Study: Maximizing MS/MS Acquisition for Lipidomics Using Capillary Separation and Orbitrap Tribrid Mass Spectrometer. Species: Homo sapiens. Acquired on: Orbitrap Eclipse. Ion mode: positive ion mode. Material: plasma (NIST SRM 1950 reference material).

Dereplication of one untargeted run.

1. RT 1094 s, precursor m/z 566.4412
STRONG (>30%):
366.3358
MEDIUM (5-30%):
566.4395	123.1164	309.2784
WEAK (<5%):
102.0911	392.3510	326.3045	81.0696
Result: Best ion formula, uncertain: C33H60NO6+. Likely class: Fatty Acyls.
Peak assignments: 566.4395: C33H60NO6+ precursor; 366.3358: C23H44NO2+; 309.2784: C20H37O2+; 123.1164: C9H15+

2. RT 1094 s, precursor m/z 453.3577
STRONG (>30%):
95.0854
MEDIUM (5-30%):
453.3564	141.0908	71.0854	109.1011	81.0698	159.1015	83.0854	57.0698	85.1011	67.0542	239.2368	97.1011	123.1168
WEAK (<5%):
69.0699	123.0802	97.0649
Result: Best ion formula, uncertain: C27H49O5+.
Peak assignments: 453.3564: C27H49O5+ precursor; 239.2368: C16H31O+; 159.1015: C8H15O3+; 141.0908: C8H13O2+; 123.1168: C9H15+; 109.1011: C8H13+; 97.1011: C7H13+; 95.0854: C7H11+; 85.1011: C6H13+; 83.0854: C6H11+; 81.0698: C6H9+; 71.0854: C5H11+; 69.0699: C5H9+; 67.0542: C5H7+; 57.0698: C4H9+

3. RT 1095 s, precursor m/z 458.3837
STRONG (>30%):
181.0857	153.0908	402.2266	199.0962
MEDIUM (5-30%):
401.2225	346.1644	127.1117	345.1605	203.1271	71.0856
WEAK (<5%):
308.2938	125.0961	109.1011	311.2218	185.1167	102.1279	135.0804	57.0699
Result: C26H52NO5+; most likely C26H48O5 as [M+NH4]+. No structure assigned. Likely class: Fatty Acyls.
Peak assignments: 308.2938: C20H38NO+; 203.1271: C10H19O4+; 199.0962: C10H15O4+; 181.0857: C10H13O3+; 153.0908: C9H13O2+; 127.1117: C8H15O+; 125.0961: C8H13O+; 71.0856: C5H11+

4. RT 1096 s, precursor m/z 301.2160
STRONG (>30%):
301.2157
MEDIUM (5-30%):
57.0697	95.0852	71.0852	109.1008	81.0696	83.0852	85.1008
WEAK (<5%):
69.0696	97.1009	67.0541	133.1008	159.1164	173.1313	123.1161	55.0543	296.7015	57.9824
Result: Composition C20H29O2+; not identified further. Likely class: Prenol lipids.
Peak assignments: 301.2157: C20H29O2+ precursor; 173.1313: C13H17+; 159.1164: C12H15+; 133.1008: C10H13+; 123.1161: C9H15+; 109.1008: C8H13+; 97.1009: C7H13+; 95.0852: C7H11+; 85.1008: C6H13+; 83.0852: C6H11+; 81.0696: C6H9+; 71.0852: C5H11+; 69.0696: C5H9+; 67.0541: C5H7+; 57.0697: C4H9+; 55.0543: C4H7+

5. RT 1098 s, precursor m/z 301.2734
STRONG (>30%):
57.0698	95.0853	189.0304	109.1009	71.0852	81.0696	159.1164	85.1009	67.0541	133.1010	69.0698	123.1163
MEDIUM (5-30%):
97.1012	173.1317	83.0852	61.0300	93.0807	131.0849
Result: C18H37O3+; most likely C18H36O3 as [M+H]+. No structure assigned.
Peak assignments: 133.1010: C10H13+; 123.1163: C9H15+; 109.1009: C8H13+; 97.1012: C7H13+; 95.0853: C7H11+; 85.1009: C6H13+; 83.0852: C6H11+; 81.0696: C6H9+; 71.0852: C5H11+; 69.0698: C5H9+; 67.0541: C5H7+; 57.0698: C4H9+
Chance of each structure for C18H36O3 [M+H]+: 2-Hydroxyethyl palmitate, CCCCCCCCCCCCCCCC(=O)OCCO: 0.13; 2-hydroxyoctadecanoate, CCCCCCCCCCCCCCCCC(O)C(=O)O: 0.05; 2-hydroxybutyl tetradecanoate, CCCCCCCCCCCCCC(=O)OCC(O)CC: 0.05; 2-hydroxypropyl pentadecanoate, CCCCCCCCCCCCCCC(=O)OCC(C)O: 0.04; none of these: 0.73

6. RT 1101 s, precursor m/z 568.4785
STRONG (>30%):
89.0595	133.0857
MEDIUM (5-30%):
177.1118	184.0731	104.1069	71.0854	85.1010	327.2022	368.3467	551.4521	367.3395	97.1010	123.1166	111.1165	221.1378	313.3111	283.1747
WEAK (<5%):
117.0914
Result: Composition C30H66NO8+; not identified further. Likely class: Organooxygen compounds.
Peak assignments: 551.4521: C30H63O8+ (loss of NH3); 283.1747: C12H27O7+; 184.0731: C9H12O4+•; 123.1166: C9H15+; 117.0914: C6H13O2+; 111.1165: C8H15+; 97.1010: C7H13+; 85.1010: C6H13+; 71.0854: C5H11+

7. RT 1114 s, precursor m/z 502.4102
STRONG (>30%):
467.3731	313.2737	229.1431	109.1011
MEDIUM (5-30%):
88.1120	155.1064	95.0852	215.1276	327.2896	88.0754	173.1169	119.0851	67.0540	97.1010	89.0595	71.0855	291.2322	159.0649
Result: Composition C28H56NO6+; not identified further. Likely class: Glycerolipids.
Peak assignments: 467.3731: C28H51O5+ (loss of H2O + NH3); 327.2896: C20H39O3+; 313.2737: C19H37O3+; 229.1431: C12H21O4+; 215.1276: C11H19O4+; 173.1169: C9H17O3+; 159.0649: C7H11O4+; 155.1064: C9H15O2+; 119.0851: C9H11+; 109.1011: C8H13+; 97.1010: C7H13+; 95.0852: C7H11+; 71.0855: C5H11+; 67.0540: C5H7+

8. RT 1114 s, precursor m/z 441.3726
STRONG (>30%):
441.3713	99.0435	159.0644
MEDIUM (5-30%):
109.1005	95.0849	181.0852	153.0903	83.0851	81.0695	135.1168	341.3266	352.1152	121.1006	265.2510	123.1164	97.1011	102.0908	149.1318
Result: Composition C30H49O2+; not identified further.
Peak assignments: 441.3713: C30H49O2+ precursor; 265.2510: C18H33O+; 153.0903: C9H13O2+; 149.1318: C11H17+; 135.1168: C10H15+; 123.1164: C9H15+; 121.1006: C9H13+; 109.1005: C8H13+; 99.0435: C5H7O2+; 97.1011: C7H13+; 95.0849: C7H11+; 83.0851: C6H11+; 81.0695: C6H9+

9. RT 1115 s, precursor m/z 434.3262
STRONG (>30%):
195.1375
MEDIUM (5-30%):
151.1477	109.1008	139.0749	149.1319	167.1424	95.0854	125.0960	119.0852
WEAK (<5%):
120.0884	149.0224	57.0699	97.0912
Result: Composition C26H44NO4+; not identified further.
Peak assignments: 195.1375: C12H19O2+; 167.1424: C11H19O+; 151.1477: C11H19+; 149.1319: C11H17+; 139.0749: C8H11O2+; 125.0960: C8H13O+; 119.0852: C9H11+; 109.1008: C8H13+; 95.0854: C7H11+

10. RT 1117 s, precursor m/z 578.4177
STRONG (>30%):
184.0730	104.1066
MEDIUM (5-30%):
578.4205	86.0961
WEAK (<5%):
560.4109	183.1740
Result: Fragments are those of a lysophosphatidylcholine. Mass fits LPC 22:1, C30H60NO7P, as [M+H]+.
Peak assignments: 578.4205: C30H61NO7P+ precursor; 184.0730: C5H15NO4P+; 104.1066: C5H14NO+; 86.0961: C5H12N+

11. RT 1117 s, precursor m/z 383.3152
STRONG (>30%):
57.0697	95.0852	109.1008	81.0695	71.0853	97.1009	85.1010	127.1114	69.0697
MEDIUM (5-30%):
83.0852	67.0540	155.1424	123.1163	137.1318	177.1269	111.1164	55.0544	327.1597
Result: Composition C23H43O4+; not identified further. Likely class: Glycerolipids.
Peak assignments: 177.1269: C12H17O+; 155.1424: C10H19O+; 137.1318: C10H17+; 127.1114: C8H15O+; 123.1163: C9H15+; 111.1164: C8H15+; 109.1008: C8H13+; 97.1009: C7H13+; 95.0852: C7H11+; 85.1010: C6H13+; 83.0852: C6H11+; 81.0695: C6H9+; 71.0853: C5H11+; 69.0697: C5H9+; 67.0540: C5H7+; 57.0697: C4H9+; 55.0544: C4H7+

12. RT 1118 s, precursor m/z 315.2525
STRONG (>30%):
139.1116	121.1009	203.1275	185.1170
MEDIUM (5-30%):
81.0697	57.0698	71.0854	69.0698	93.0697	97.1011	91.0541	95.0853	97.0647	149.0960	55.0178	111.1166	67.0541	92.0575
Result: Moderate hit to Dibutyl sebacate, CCCCOC(=O)CCCCCCCCC(=O)OCCCC; C18H34O4 as [M+H]+. The formula is firmer than the structure.
Peak assignments: 203.1275: C10H19O4+; 185.1170: C10H17O3+; 149.0960: C10H13O+; 139.1116: C9H15O+; 121.1009: C9H13+; 111.1166: C8H15+; 97.1011: C7H13+; 97.0647: C6H9O+; 95.0853: C7H11+; 93.0697: C7H9+; 91.0541: C7H7+; 81.0697: C6H9+; 69.0698: C5H9+; 67.0541: C5H7+; 57.0698: C4H9+; 55.0178: C3H3O+
